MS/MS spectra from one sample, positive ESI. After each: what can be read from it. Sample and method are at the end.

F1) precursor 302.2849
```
58.0650(35.7%) (C3H8N+)
91.0541(100.0%) (C7H7+)
210.2222(24.6%) (C14H28N+ loss of C7H8)
302.2857(22.3%) (precursor)
```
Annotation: Composition C21H36N+; not identified further. Estimated probability 1.00. It comes off at 541 s.

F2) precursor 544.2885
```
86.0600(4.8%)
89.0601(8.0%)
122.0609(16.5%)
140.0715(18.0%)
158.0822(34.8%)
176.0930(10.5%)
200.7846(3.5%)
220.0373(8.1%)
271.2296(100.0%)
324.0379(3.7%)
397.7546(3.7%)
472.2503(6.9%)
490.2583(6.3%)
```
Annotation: No annotation. It comes off at 541 s.

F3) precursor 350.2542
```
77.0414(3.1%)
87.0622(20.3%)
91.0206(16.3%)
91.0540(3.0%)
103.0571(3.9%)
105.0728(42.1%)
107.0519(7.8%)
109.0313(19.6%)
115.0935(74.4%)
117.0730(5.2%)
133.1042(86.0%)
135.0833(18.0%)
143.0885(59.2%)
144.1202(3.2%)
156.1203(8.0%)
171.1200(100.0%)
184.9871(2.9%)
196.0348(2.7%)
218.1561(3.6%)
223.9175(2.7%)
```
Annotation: No annotation. It comes off at 545 s.

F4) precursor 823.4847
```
155.0102(2.8%)
240.2321(5.1%) (C15H30NO+)
271.2267(100.0%) (C16H31O3+)
351.1929(8.2%) (C16H32O6P+)
394.2353(28.8%) (C18H37NO6P+)
412.2458(46.7%) (C18H39NO7P+)
```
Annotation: Composition C36H77N2O14P2+; not identified further. Estimated probability 0.97. It comes off at 546 s.

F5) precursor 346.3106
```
67.0542(7.1%) (C5H7+)
69.0698(5.4%) (C5H9+)
71.0491(17.2%) (C4H7O+)
71.0855(2.4%)
81.0698(10.5%) (C6H9+)
83.0855(3.0%)
85.1011(2.1%)
91.0542(17.6%) (C7H7+)
95.0855(15.4%) (C7H11+)
109.1011(7.6%) (C8H13+)
123.1168(2.3%)
136.1121(11.3%) (C9H14N+)
211.2057(100.0%) (C14H27O+)
346.3105(8.3%) (precursor)
```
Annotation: C23H40NO+; most likely C23H40NO as [M]+. No structure assigned. Estimated probability 0.97. It comes off at 553 s.
Chance of each structure for C23H40NO [M]+: CCCCCCCCCCC(=O)CCC[N+](C)(C)Cc1ccccc1 (in silico), p=0.17; other, p=0.83

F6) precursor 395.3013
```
69.0698(3.7%)
71.0854(22.2%) (C5H11+)
87.0443(4.6%) (C4H7O2+)
89.0596(100.0%) (C4H9O2+)
91.0544(4.5%) (C7H7+)
133.0859(25.8%) (C6H13O3+)
150.1102(3.5%)
177.1125(4.0%) (C8H17O4+)
360.1968(4.1%)
```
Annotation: C20H43O7+; most likely C20H42O7 as [M+H]+. No structure assigned. Likely class: Organooxygen compounds. Estimated probability 0.98. It comes off at 560 s.
Chance of each structure for C20H42O7 [M+H]+: CCCCCCCCOCCOCCOCCOCCOCCOCCO, p=0.46; other, p=0.54

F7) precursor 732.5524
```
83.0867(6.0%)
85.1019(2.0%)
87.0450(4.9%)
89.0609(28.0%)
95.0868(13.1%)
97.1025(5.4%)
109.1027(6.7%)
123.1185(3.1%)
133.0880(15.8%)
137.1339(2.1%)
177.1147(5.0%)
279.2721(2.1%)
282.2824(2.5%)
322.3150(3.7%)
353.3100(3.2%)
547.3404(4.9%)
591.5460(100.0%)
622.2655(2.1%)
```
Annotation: Unassigned. It comes off at 566 s.

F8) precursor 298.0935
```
57.0335(2.6%)
57.0699(27.5%) (C4H9+)
167.9938(100.0%) (C7H6NS2+)
206.0095(4.1%)
224.0201(10.4%) (C10H10NOS2+ loss of C4H10O)
242.0307(31.7%) (C10H12NO2S2+ loss of C4H8)
```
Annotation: C14H20NO2S2+; most likely C14H19NO2S2 as [M+H]+. No structure assigned. Likely class: Benzothiazoles. Estimated probability 1.00. It comes off at 568 s.
Chance of each structure for C14H19NO2S2 [M+H]+: CC(C)(C)OCC(O)CSc1nc2ccccc2s1 (in silico), p=0.16; other, p=0.84

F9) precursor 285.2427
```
57.0335(23.7%) (C3H5O+)
57.0699(100.0%) (C4H9+)
67.0542(20.0%) (C5H7+)
69.0698(19.9%) (C5H9+)
71.0855(36.1%) (C5H11+)
81.0698(25.1%) (C6H9+)
83.0855(7.8%) (C6H11+)
85.0649(2.3%)
85.1012(13.8%) (C6H13+)
89.0596(4.1%)
95.0855(35.6%) (C7H11+)
97.1012(6.2%) (C7H13+)
98.9613(4.8%)
103.0752(2.8%)
109.1012(16.0%) (C8H13+)
115.9641(3.2%)
116.9720(2.3%)
123.1169(4.5%) (C9H15+)
229.2168(2.0%)
233.9011(2.3%)
285.2440(29.1%) (precursor)
```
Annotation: Composition C17H33O3+; not identified further. Estimated probability 1.00. It comes off at 570 s.

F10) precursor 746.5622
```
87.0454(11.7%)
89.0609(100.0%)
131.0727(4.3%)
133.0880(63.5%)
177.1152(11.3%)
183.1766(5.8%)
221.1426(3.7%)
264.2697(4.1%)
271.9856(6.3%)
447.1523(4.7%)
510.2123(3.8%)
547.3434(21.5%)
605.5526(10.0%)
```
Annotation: Not annotated. It comes off at 574 s.

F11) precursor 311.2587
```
67.0541(62.4%) (C5H7+)
69.0697(100.0%) (C5H9+)
71.0854(7.9%) (C5H11+)
73.0760(5.6%)
79.0541(22.6%) (C6H7+)
81.0698(64.2%) (C6H9+)
83.0491(5.4%) (C5H7O+)
83.0854(51.8%) (C6H11+)
85.1016(6.1%) (C6H13+)
91.0540(4.0%) (C7H7+)
93.0698(36.4%) (C7H9+)
95.0854(62.7%) (C7H11+)
96.9633(3.9%)
97.0648(12.3%) (C6H9O+)
97.1011(31.2%) (C7H13+)
107.0855(22.5%) (C8H11+)
109.1011(21.6%) (C8H13+)
111.0806(6.0%) (C7H11O+)
111.1170(5.8%) (C8H15+)
120.8341(3.9%)
121.1011(32.4%) (C9H13+)
123.1166(9.4%) (C9H15+)
135.1169(25.2%) (C10H15+)
137.1324(6.5%) (C10H17+)
149.1326(15.0%) (C11H17+)
209.1184(5.5%)
282.2771(7.0%)
311.2603(17.5%) (precursor)
```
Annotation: Ion formula probably C19H35O3+. Estimated probability 0.80. It comes off at 574 s.

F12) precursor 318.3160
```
58.0650(47.3%) (C3H8N+)
91.0540(100.0%) (C7H7+)
135.9263(4.0%)
153.9364(4.7%)
199.1383(4.0%)
206.1906(22.1%) (C14H24N+)
226.2532(25.0%) (C15H32N+ loss of C7H8)
294.6922(3.7%)
310.2808(4.1%)
318.3163(69.0%) (precursor)
```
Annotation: Composition C22H40N+; not identified further. Likely class: Benzene and substituted derivatives. Estimated probability 1.00. It comes off at 574 s.

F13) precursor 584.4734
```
79.9345(2.2%)
81.0698(2.5%)
87.0439(4.9%) (C4H7O2+)
89.0595(100.0%) (C4H9O2+)
97.9402(2.1%)
109.1013(2.4%)
122.0601(5.5%)
123.1169(3.2%)
133.0859(66.6%) (C6H13O3+)
140.0704(4.4%)
158.0812(7.4%) (C7H12NO3+)
177.1125(15.2%) (C8H17O4+)
179.1798(3.0%)
197.1902(37.0%) (C13H25O+)
220.0367(2.5%)
221.1381(3.6%)
242.2847(43.2%) (C16H36N+)
283.1749(7.3%) (C12H27O7+)
311.2591(17.7%) (C19H35O3+)
327.2017(3.9%)
371.2289(44.0%)
```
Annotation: Composition C30H66NO9+; not identified further. Estimated probability 0.97. It comes off at 578 s.

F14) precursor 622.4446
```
81.0695(9.3%) (C6H9+)
83.0852(3.9%)
85.1008(5.2%) (C6H13+)
95.0851(19.4%) (C7H11+)
97.1007(3.7%)
109.1007(12.4%) (C8H13+)
123.1166(4.2%) (C9H15+)
137.1325(2.6%)
226.2163(4.9%) (C14H28NO+)
324.2512(2.4%)
366.1744(2.2%)
481.4245(100.0%) (C30H57O4+)
481.5038(4.1%)
489.5907(2.2%)
```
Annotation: Lipid: PE 27:0 (C32H64NO8P, [M+H]+). Only the total of carbons and double bonds is known. It comes off at 578 s.

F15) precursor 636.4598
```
81.0694(11.6%) (C6H9+)
95.0851(18.7%) (C7H11+)
97.1009(4.8%) (C7H13+)
109.1005(9.8%) (C8H13+)
123.1162(6.1%) (C9H15+)
137.1320(3.2%)
365.4399(3.3%)
369.2843(3.5%)
495.4397(100.0%) (C31H59O4+)
589.7015(4.0%)
```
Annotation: PE 28:0, C33H66NO8P, [M+H]+; phosphatidylethanolamine by its class-specific fragments. Sum composition; the individual chains are not resolved. It comes off at 579 s.

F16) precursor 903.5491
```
155.0105(3.2%)
190.1620(2.1%)
237.2227(2.2%)
280.2628(4.0%)
311.2166(2.8%)
311.2582(100.0%) (C19H35O3+)
330.3415(2.1%)
354.0948(2.3%)
356.7699(2.3%)
391.2254(5.0%)
402.2783(3.0%)
434.2661(22.4%) (C21H41NO6P+)
452.2765(46.9%) (C21H43NO7P+)
```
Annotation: Composition C42H85N2O14P2+; not identified further. Estimated probability 0.97. It comes off at 582 s.

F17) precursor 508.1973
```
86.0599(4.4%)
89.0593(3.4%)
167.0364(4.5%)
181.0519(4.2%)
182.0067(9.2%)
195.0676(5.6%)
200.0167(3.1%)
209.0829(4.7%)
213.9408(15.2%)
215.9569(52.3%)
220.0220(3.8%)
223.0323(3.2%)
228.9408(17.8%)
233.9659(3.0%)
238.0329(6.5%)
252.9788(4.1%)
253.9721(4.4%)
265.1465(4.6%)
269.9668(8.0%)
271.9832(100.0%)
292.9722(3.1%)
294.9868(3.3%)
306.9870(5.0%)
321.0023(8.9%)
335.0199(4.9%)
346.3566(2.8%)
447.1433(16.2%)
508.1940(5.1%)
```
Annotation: No annotation. It comes off at 583 s.

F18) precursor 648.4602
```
81.0695(8.6%) (C6H9+)
83.0851(7.6%) (C6H11+)
85.1008(3.7%)
89.0593(11.7%)
90.0624(2.9%)
93.0700(2.1%)
95.0851(16.1%) (C7H11+)
97.1006(3.5%)
109.1008(9.4%) (C8H13+)
121.1007(5.4%) (C9H13+)
123.1163(2.2%)
133.0853(4.1%)
135.1164(4.6%) (C10H15+)
209.1894(4.7%) (C14H25O+)
252.2314(3.8%)
299.2583(2.9%)
507.4402(100.0%) (C32H59O4+)
```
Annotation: [M+H]+ of PE 29:1, C34H66NO8P (rule-based lipid annotation). It comes off at 586 s.

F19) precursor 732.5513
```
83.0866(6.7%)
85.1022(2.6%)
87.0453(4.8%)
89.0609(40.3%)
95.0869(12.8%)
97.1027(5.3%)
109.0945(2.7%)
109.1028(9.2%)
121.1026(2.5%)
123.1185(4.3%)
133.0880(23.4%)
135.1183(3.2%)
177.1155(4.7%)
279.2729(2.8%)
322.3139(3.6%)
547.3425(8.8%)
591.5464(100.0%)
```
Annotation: Unknown. It comes off at 589 s.

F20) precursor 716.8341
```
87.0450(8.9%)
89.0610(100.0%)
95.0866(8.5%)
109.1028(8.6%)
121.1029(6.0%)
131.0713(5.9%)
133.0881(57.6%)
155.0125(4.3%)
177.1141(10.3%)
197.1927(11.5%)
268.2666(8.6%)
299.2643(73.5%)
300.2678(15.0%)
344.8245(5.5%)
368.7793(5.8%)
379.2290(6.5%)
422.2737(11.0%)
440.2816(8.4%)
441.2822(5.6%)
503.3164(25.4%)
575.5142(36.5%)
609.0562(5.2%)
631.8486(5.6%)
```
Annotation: Not annotated. It comes off at 593 s.

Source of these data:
Sample origin: Escherichia coli
Mass spectrometer: Orbitrap ID-X
This injection: medium: M20; extract: methanol pellet extraction; method: Orbitrap ID-X LC-MS/MS
Data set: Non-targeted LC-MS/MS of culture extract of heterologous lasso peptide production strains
